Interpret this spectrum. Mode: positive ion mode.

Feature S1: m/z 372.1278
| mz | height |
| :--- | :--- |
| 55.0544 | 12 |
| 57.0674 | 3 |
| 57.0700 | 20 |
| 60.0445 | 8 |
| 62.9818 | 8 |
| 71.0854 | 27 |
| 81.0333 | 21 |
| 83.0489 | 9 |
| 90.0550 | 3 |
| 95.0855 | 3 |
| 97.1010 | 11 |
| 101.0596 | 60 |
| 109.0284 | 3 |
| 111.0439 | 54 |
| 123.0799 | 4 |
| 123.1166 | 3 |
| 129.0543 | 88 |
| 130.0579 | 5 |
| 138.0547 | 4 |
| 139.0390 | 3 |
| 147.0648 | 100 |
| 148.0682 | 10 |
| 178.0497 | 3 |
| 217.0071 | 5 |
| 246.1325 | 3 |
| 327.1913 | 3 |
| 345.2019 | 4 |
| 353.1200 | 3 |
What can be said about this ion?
The ion is best explained as C16H22NO9+. Retention 2.2 min.
Assigned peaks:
  55.0544 C4H7+
  57.0700 C4H9+
  71.0854 C5H11+
  81.0333 C5H5O+
  83.0489 C5H7O+
  97.1010 C7H13+
  101.0596 C5H9O2+
  111.0439 C6H7O2+
  129.0543 C6H9O3+
  147.0648 C6H11O4+

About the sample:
Sample origin: Alternaria
Acquired on: Q Exactive
Sample: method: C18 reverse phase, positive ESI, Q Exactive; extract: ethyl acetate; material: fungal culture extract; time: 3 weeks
Project: Chemical and Genetic Fungal Diversity
MassIVE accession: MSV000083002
